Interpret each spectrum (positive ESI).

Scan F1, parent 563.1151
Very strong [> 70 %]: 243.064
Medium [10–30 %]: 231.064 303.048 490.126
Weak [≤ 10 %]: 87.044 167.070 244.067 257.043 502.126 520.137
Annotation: No annotation. RT = 3.6 min

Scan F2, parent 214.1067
Very strong [> 70 %]: 172.096 [C8H14NO3+ (C2H2O lost)]
Strong [30–70 %]: 214.107 [C10H16NO4+ precursor]
Medium [10–30 %]: 140.034 [C6H6NO3+ (C4H10O lost)] 196.096 [C10H14NO3+ (H2O lost)]
Weak [≤ 10 %]: 57.070 [C4H9+] 69.070 [C5H9+] 85.065 [C5H9O+] 86.096 [C5H12N+] 112.075 [C6H10NO+] 128.034 [C5H6NO3+ (C5H10O lost)]
Annotation: Likely formula C10H15NO4 ([M+H]+, ion C10H16NO4+). RT = 3.4 min

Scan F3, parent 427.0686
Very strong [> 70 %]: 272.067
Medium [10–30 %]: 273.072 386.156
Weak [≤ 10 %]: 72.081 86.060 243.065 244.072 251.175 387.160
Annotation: Not annotated. RT = 3.7 min

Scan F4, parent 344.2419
Very strong [> 70 %]: 102.091 [C5H12NO+]
Strong [30–70 %]: 344.242 [C18H34NO5+ precursor]
Medium [10–30 %]: 123.117 [C9H15+]
Weak [≤ 10 %]: 62.060 [C2H8NO+] 81.070 [C6H9+] 84.081 101.023 [C4H5O3+] 128.107 [C7H14NO+] 258.064 303.049
Annotation: Likely formula C18H33NO5 ([M+H]+, ion C18H34NO5+). Likely class: Fatty Acyls. RT = 3.4 min.
Structure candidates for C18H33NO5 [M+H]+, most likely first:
- 7% CCCOC(=O)CCC(=O)OC1CC(C)(C)N(CCO)C(C)(C)C1 (in silico)
- 4% CC(C)OC(=O)CCC(=O)OC1CC(C)(C)N(CCO)C(C)(C)C1 (in silico)
- 89% none of these

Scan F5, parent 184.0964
Very strong [> 70 %]: 184.096 [C9H14NO3+ precursor]
Strong [30–70 %]: 125.059 [C7H9O2+ (C2H5NO lost)] 139.075 [C8H11O2+ (CH3NO lost)]
Medium [10–30 %]: 81.070 [C6H9+] 121.101 166.086 [C9H12NO2+ (H2O lost)] 167.070 [C9H11O3+ (NH3 lost)] 167.106
Weak [≤ 10 %]: 67.054 [C5H7+] 123.116
Annotation: Likely formula C9H13NO3 ([M+H]+, ion C9H14NO3+). RT = 3.4 min.
Structure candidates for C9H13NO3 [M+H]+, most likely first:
- 19% 3-Aipta, CC(=O)C1=C(O)C(C(C)C)NC1=O
- 81% none of these

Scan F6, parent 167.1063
Very strong [> 70 %]: 121.101 167.106 [C10H15O2+ precursor]
Strong [30–70 %]: 79.054 [C6H7+ (C4H8O2 lost)] 84.959 93.070 [C7H9+ (C3H6O2 lost)] 125.059 [C7H9O2+ (C3H6 lost)] 149.096 [C10H13O+ (H2O lost)]
Medium [10–30 %]: 81.070 [C6H9+ (C4H6O2 lost)] 97.065 [C6H9O+ (C4H6O lost)] 107.085 [C8H11+ (C2H4O2 lost)]
Annotation: The ion is C10H15O2+. RT = 3.6 min

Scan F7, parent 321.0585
Very strong [> 70 %]: 231.064 [C13H11O4+ (C2H2O4 lost)] 303.048 [C15H11O7+ (H2O lost)]
Strong [30–70 %]: 257.043 [C14H9O5+ (CH2O2 + H2O lost)]
Medium [10–30 %]: 259.059 [C14H11O5+ (CH2O3 lost)]
Weak [≤ 10 %]: 203.069 [C12H11O3+] 232.067 258.046 275.054 [C14H11O6+ (CH2O2 lost)] 277.069 [C14H13O6+ (CO2 lost)] 304.051
Annotation: Likely formula C15H12O8 ([M+H]+, ion C15H13O8+). Likely class: Benzene and substituted derivatives. RT = 3.5 min.
Structure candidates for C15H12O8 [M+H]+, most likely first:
- 30% alternarian acid, COc1cc(O)c(C(=O)O)c(-c2c(C)cc(C(=O)O)oc2=O)c1
- 7% Alternatain B, COc1cc(O)c(C(=O)O)c(-c2cc(=O)oc(C(=O)O)c2C)c1
- 4% COc1cc(O)c(C(=O)O)c(-c2c(C)cc(=O)oc2C(=O)O)c1
- 4% COc1cc(O)cc(-c2c(C)cc(C(=O)O)oc2=O)c1C(=O)O
- 3% COc1cc(O)c2c(=O)oc(C(=O)O)c(C(C)=CC(=O)O)c2c1
- 52% none of these

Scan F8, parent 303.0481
Very strong [> 70 %]: 231.064 [C13H11O4+ (C2O3 lost)]
Strong [30–70 %]: 257.043 [C14H9O5+ (CH2O2 lost)] 303.048 [C15H11O7+ precursor]
Weak [≤ 10 %]: 203.069 [C12H11O3+ (C3O4 lost)] 232.067 258.046 259.059 [C14H11O5+ (CO2 lost)] 275.054 [C14H11O6+ (CO lost)]
Annotation: The ion is C15H11O7+. RT = 3.5 min

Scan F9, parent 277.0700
Very strong [> 70 %]: 231.065 [C13H11O4+ (CH2O2 lost)] 259.059 [C14H11O5+ (H2O lost)]
Strong [30–70 %]: 163.075 [C10H11O2+] 203.070 [C12H11O3+ (C2H2O3 lost)] 233.080 [C13H13O4+ (CO2 lost)] 277.070 [C14H13O6+ precursor]
Medium [10–30 %]: 69.033 [C4H5O+] 175.075 [C11H11O2+] 205.085 [C12H13O3+ (C2O3 lost)] 207.065 [C11H11O4+ (C3H2O2 lost)]
Annotation: Likely formula C14H12O6 ([M+H]+, ion C14H13O6+). RT = 3.4 min

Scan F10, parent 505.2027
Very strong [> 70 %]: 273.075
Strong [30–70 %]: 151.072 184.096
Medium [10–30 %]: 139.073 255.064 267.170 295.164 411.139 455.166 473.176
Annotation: No annotation. RT = 3.6 min

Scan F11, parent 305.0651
Very strong [> 70 %]: 219.065 [C12H11O4+ (C3H2O3 lost)]
Strong [30–70 %]: 213.054 [C13H9O3+ (C2H4O4 lost)] 232.068 261.075 [C14H13O5+ (CO2 lost)]
Medium [10–30 %]: 191.070 [C11H11O3+] 243.064 [C14H11O4+ (CH2O3 lost)] 245.044 [C13H9O5+ (C2H4O2 lost)] 258.047 263.054 [C13H11O6+ (C2H2O lost)] 269.044 [C15H9O5+ (2 H2O lost)]
Annotation: Likely formula C15H12O7 ([M+H]+, ion C15H13O7+). RT = 3.6 min

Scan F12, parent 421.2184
Very strong [> 70 %]: 421.219 [C21H34NaO7+ precursor]
Strong [30–70 %]: 403.208 [C21H32NaO6+ (H2O lost)]
Weak [≤ 10 %]: 206.117 229.046 247.166 [C14H24NaO2+] 257.041 261.182 290.138 385.199 404.211
Annotation: Likely formula C21H34O7 ([M+Na]+, ion C21H34NaO7+). RT = 3.8 min

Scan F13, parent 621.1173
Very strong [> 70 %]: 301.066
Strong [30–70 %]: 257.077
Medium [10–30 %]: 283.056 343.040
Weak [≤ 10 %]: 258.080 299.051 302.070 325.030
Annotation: Unassigned. RT = 3.5 min

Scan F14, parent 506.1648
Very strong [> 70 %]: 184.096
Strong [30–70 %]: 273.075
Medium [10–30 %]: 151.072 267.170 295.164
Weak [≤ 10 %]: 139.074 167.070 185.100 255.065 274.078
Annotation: No confident match or formula. RT = 3.6 min

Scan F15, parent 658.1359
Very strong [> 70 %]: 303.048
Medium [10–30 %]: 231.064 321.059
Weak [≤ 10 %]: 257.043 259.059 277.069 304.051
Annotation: No annotation. RT = 3.5 min

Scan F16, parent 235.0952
Very strong [> 70 %]: 217.085 [C13H13O3+ (H2O lost)]
Strong [30–70 %]: 175.075 [C11H11O2+ (C2H4O2 lost)] 189.090 [C12H13O2+ (CH2O2 lost)]
Medium [10–30 %]: 161.095 [C11H13O+ (C2H2O3 lost)] 174.067 [C11H10O2+•] 185.059 [C12H9O2+ (CH6O2 lost)] 191.070 [C11H11O3+ (C2H4O lost)] 235.095 [C13H15O4+ precursor]
Weak [≤ 10 %]: 129.069 218.088
Annotation: The ion is C13H15O4+. RT = 3.6 min

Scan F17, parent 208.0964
Very strong [> 70 %]: 108.044 [C6H6NO+]
Strong [30–70 %]: 55.054 [C4H7+] 101.059 [C5H9O2+] 120.080 [C8H10N+ (C3H4O3 lost)] 122.060 [C7H8NO+ (C4H6O2 lost)] 180.101 [C10H14NO2+ (CO lost)] 208.096 [C11H14NO3+ precursor]
Medium [10–30 %]: 80.049 [C5H6N+] 150.091 [C9H12NO+ (C2H2O2 lost)] 162.091 [C10H12NO+ (CH2O2 lost)]
Annotation: The ion is C11H14NO3+. RT = 3.7 min

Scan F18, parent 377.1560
Very strong [> 70 %]: 377.156 [C18H26NaO7+ precursor]
Strong [30–70 %]: 359.146 [C18H24NaO6+ (H2O lost)]
Medium [10–30 %]: 341.135
Weak [≤ 10 %]: 161.021 [C7H6NaO3+] 183.026 [C6H8NaO5+] 197.041 203.104 [C11H16NaO2+] 261.109 342.138 360.149
Annotation: Likely formula C18H26O7 ([M+Na]+, ion C18H26NaO7+). RT = 3.7 min

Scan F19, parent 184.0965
Very strong [> 70 %]: 184.096 [C9H14NO3+ precursor]
Strong [30–70 %]: 72.081 [C4H10N+] 125.059 [C7H9O2+ (C2H5NO lost)] 139.075 [C8H11O2+ (CH3NO lost)]
Medium [10–30 %]: 81.070 [C6H9+] 100.075 [C5H10NO+ (C4H4O2 lost)] 121.101 166.086 [C9H12NO2+ (H2O lost)] 167.070 [C9H11O3+ (NH3 lost)] 167.106
Annotation: The ion is C9H14NO3+. RT = 3.6 min

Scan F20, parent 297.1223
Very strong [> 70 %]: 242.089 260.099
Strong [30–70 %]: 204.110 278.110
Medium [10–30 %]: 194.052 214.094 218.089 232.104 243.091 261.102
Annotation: Unassigned. RT = 3.7 min

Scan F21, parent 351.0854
Very strong [> 70 %]: 333.074 [C20H13O5+ (H2O lost)]
Strong [30–70 %]: 351.085 [C20H15O6+ precursor]
Medium [10–30 %]: 304.072 [C19H12O4+•] 315.064 [C20H11O4+ (2 H2O lost)] 334.078
Weak [≤ 10 %]: 287.069 [C19H11O3+ (CH2O2 + H2O lost)] 305.079 [C19H13O4+ (CH2O2 lost)] 316.070
Annotation: The ion is C20H15O6+. RT = 3.7 min

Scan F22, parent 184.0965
Very strong [> 70 %]: 184.096 [C9H14NO3+ precursor]
Strong [30–70 %]: 125.059 [C7H9O2+ (C2H5NO lost)] 139.075 [C8H11O2+ (CH3NO lost)]
Medium [10–30 %]: 81.070 [C6H9+] 121.101 166.086 [C9H12NO2+ (H2O lost)] 167.070 [C9H11O3+ (NH3 lost)]
Weak [≤ 10 %]: 72.081 [C4H10N+] 157.086 [C8H13O3+ (HCN lost)] 167.106
Annotation: Likely formula C9H13NO3 ([M+H]+, ion C9H14NO3+). RT = 3.8 min.
Structure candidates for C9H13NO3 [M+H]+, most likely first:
- 15% 3-Aipta, CC(=O)C1=C(O)C(C(C)C)NC1=O
- 85% none of these

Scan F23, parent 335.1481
Very strong [> 70 %]: 335.148 [C18H23O6+ precursor]
Medium [10–30 %]: 95.049 [C6H7O+] 189.054 [C11H9O3+] 201.090 [C13H13O2+] 205.049 [C11H9O4+] 317.137 [C18H21O5+ (H2O lost)]
Weak [≤ 10 %]: 67.054 [C5H7+] 161.096 [C11H13O+] 205.085 [C12H13O3+] 223.060 [C11H11O5+]
Annotation: Likely formula C18H22O6 ([M+H]+, ion C18H23O6+). RT = 3.7 min

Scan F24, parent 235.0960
Very strong [> 70 %]: 217.085 [C13H13O3+ (H2O lost)] 235.096 [C13H15O4+ precursor]
Strong [30–70 %]: 175.075 [C11H11O2+ (C2H4O2 lost)] 189.090 [C12H13O2+ (CH2O2 lost)] 191.070 [C11H11O3+ (C2H4O lost)]
Medium [10–30 %]: 161.096 [C11H13O+ (C2H2O3 lost)] 174.067 [C11H10O2+•] 185.059 [C12H9O2+ (CH6O2 lost)]
Weak [≤ 10 %]: 129.069 218.089
Annotation: Likely formula C13H14O4 ([M+H]+, ion C13H15O4+). RT = 3.8 min

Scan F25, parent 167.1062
Very strong [> 70 %]: 121.101
Strong [30–70 %]: 79.054 [C6H7+ (C4H8O2 lost)] 84.959 93.069 [C7H9+ (C3H6O2 lost)] 125.059 [C7H9O2+ (C3H6 lost)] 167.106 [C10H15O2+ precursor]
Medium [10–30 %]: 81.070 [C6H9+ (C4H6O2 lost)] 107.085 [C8H11+ (C2H4O2 lost)] 123.080 [C8H11O+ (C2H4O lost)] 149.095 [C10H13O+ (H2O lost)]
Annotation: The ion is C10H15O2+. RT = 3.5 min

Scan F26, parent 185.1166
Very strong [> 70 %]: 81.070 [C6H9+] 121.101 185.117 [C10H17O3+ precursor]
Strong [30–70 %]: 123.116 [C9H15+ (CH2O3 lost)] 167.106 [C10H15O2+ (H2O lost)]
Medium [10–30 %]: 67.054 [C5H7+] 93.070 [C7H9+ (C3H8O3 lost)] 125.059 [C7H9O2+ (C3H8O lost)] 139.075 [C8H11O2+ (C2H6O lost)] 149.096 [C10H13O+ (2 H2O lost)]
Annotation: The ion is C10H17O3+. RT = 3.4 min

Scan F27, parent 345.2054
Very strong [> 70 %]: 187.148 [C14H19+] 345.205 [C21H29O4+ precursor]
Strong [30–70 %]: 145.101 [C11H13+] 201.163 [C15H21+] 229.158 [C16H21O+] 327.194 [C21H27O3+ (H2O lost)]
Medium [10–30 %]: 87.044 [C4H7O2+] 109.101 [C8H13+] 159.116 [C12H15+] 309.184 [C21H25O2+ (2 H2O lost)]
Annotation: The ion is C21H29O4+. RT = 3.7 min

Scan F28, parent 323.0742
Very strong [> 70 %]: 219.064 [C12H11O4+] 261.075 [C14H13O5+ (CH2O3 lost)]
Strong [30–70 %]: 243.064 [C14H11O4+ (CH4O4 lost)] 263.054 [C13H11O6+ (C2H4O2 lost)]
Medium [10–30 %]: 191.069 [C11H11O3+] 213.054 [C13H9O3+] 245.043 [C13H9O5+ (C2H6O3 lost)] 269.043 [C15H9O5+ (3 H2O lost)] 305.064 [C15H13O7+ (H2O lost)]
Weak [≤ 10 %]: 262.078
Annotation: Likely formula C15H14O8 ([M+H]+, ion C15H15O8+). RT = 3.6 min.
Structure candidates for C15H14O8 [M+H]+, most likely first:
- 32% COc1cc(O)c(C(=O)O)c(C2=CC(=O)OC2(C)CC(=O)O)c1
- 8% COc1cc(O)c2c(c1)C1(CC(=O)O)OC(=O)CC1(C)OC2=O
- 6% COc1cc(O)c2c(c1)C(=CC(=O)O)C(C)(CC(=O)O)OC2=O
- 54% none of these

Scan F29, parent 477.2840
Very strong [> 70 %]: 441.262 [C27H37O5+ (2 H2O lost)]
Strong [30–70 %]: 423.252 [C27H35O4+ (3 H2O lost)] 459.273 [C27H39O6+ (H2O lost)] 477.283 [C27H41O7+ precursor]
Medium [10–30 %]: 85.065 [C5H9O+] 113.059 [C6H9O2+] 335.200 405.241 [C27H33O3+ (H8O4 lost)] 442.266 449.122
Annotation: The ion is C27H41O7+. RT = 3.6 min

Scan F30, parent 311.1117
Very strong [> 70 %]: 275.091 [C15H15O5+ (2 H2O lost)]
Strong [30–70 %]: 205.085 [C12H13O3+] 217.085 [C13H13O3+ (C2H6O4 lost)] 231.101 [C14H15O3+ (CH4O4 lost)] 233.080 [C13H13O4+ (C2H6O3 lost)] 251.091 [C13H15O5+ (C2H4O2 lost)] 279.086 [C14H15O6+ (CH4O lost)]
Medium [10–30 %]: 229.085 [C14H13O3+ (CH6O4 lost)] 247.096 [C14H15O4+ (CH2O2 + H2O lost)] 257.080 [C15H13O4+ (3 H2O lost)]
Annotation: The ion is C15H19O7+. RT = 3.6 min

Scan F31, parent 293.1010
Very strong [> 70 %]: 257.080 [C15H13O4+ (2 H2O lost)]
Strong [30–70 %]: 275.090 [C15H15O5+ (H2O lost)]
Medium [10–30 %]: 229.086 [C14H13O3+ (CH2O2 + H2O lost)] 293.100 [C15H17O6+ precursor]
Weak [≤ 10 %]: 81.071 123.116 201.091 [C13H13O2+ (C2H4O4 lost)] 233.080 239.070 [C15H11O3+ (3 H2O lost)] 258.084
Annotation: C15H16O6, [M+H]+: Altenuene or an isomer (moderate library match). COc1cc(O)c2c(c1)C1=CC(O)C(O)CC1(C)OC2=O. RT = 3.4 min

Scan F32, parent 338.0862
Very strong [> 70 %]: 231.065 [C13H11O4+] 321.059 [C15H13O8+ (NH3 lost)]
Strong [30–70 %]: 161.096 [C11H13O+] 277.070 [C14H13O6+ (CH3NO2 lost)] 303.049 [C15H11O7+ (H2O + NH3 lost)] 319.153
Medium [10–30 %]: 175.111 [C12H15O+] 177.127 179.106 194.117
Annotation: The ion is C15H16NO8+. RT = 3.8 min

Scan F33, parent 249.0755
Very strong [> 70 %]: 249.075 [C13H13O5+ precursor]
Medium [10–30 %]: 205.085 [C12H13O3+ (CO2 lost)]
Weak [≤ 10 %]: 56.965 161.059 [C10H9O2+ (C3H4O3 lost)] 176.041 185.046 191.070 [C11H11O3+ (C2H2O2 lost)] 207.065 [C11H11O4+ (C2H2O lost)] 217.049 [C12H9O4+ (CH4O lost)] 231.100
Annotation: Likely formula C13H12O5 ([M+H]+, ion C13H13O5+). RT = 3.7 min

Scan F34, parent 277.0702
Very strong [> 70 %]: 231.065 [C13H11O4+ (CH2O2 lost)]
Strong [30–70 %]: 203.070 [C12H11O3+ (C2H2O3 lost)] 259.059 [C14H11O5+ (H2O lost)] 277.070 [C14H13O6+ precursor]
Medium [10–30 %]: 175.075 [C11H11O2+] 205.085 [C12H13O3+ (C2O3 lost)] 215.127 217.085 241.085 259.095
Annotation: The ion is C14H13O6+. Co-elutes with F32, which gives this ion as a fragment: possibly formed in the source. RT = 3.8 min

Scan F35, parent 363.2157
Very strong [> 70 %]: 187.148 [C14H19+] 345.205 [C21H29O4+ (H2O lost)]
Strong [30–70 %]: 109.101 [C8H13+] 145.101 [C11H13+] 159.116 [C12H15+] 201.163 [C15H21+] 232.068 247.169 [C16H23O2+] 322.063 327.194 [C21H27O3+ (2 H2O lost)]
Annotation: The ion is C21H31O5+. RT = 3.8 min

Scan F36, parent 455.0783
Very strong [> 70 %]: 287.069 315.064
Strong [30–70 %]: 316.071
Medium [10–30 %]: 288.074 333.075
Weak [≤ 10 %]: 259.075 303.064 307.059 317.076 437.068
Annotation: Unknown. RT = 3.7 min

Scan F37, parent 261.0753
Very strong [> 70 %]: 261.075 [C14H13O5+ precursor]
Strong [30–70 %]: 217.085 [C13H13O3+ (CO2 lost)]
Medium [10–30 %]: 187.075 [C12H11O2+ (C2H2O3 lost)] 215.070 [C13H11O3+ (CH2O2 lost)] 233.080 [C13H13O4+ (CO lost)] 243.065 [C14H11O4+ (H2O lost)]
Weak [≤ 10 %]: 149.036 177.090 [C11H13O2+ (C3O3 lost)] 205.085 [C12H13O3+ (C2O2 lost)] 219.064 [C12H11O4+ (C2H2O lost)]
Annotation: Likely formula C14H12O5 ([M+H]+, ion C14H13O5+). RT = 3.8 min.
Structure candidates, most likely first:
- 19% 1-deoxyrubralactone, COc1cc(O)c2c(=O)oc3c(c2c1)C(C)CC3=O as [M+H]+
- 7% Alternarienonic acid, COc1cc(O)c(C(=O)O)c(C2=C(C)CC(O)C2=O)c1 as [M+H-H2O]+
- 74% none of these

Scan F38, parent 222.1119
Very strong [> 70 %]: 115.075 [C6H11O2+] 222.112 [C12H16NO3+ precursor]
Strong [30–70 %]: 55.054 [C4H7+] 73.065 [C4H9O+] 122.060 [C7H8NO+] 162.091 [C10H12NO+ (C2H4O2 lost)] 194.117 [C11H16NO2+ (CO lost)]
Medium [10–30 %]: 119.049 [C8H7O+] 120.081 [C8H10N+] 178.122 [C11H16NO+ (CO2 lost)]
Annotation: The ion is C12H16NO3+. RT = 3.7 min

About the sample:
Sample origin: Alternaria
Acquired on: Q Exactive
Study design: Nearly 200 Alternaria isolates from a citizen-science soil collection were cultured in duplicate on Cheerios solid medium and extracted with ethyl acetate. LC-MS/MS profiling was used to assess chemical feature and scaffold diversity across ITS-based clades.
Extract: ethyl acetate
Time: 3 weeks
Material: fungal culture extract
Method: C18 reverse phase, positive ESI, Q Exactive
Project: Chemical and Genetic Fungal Diversity
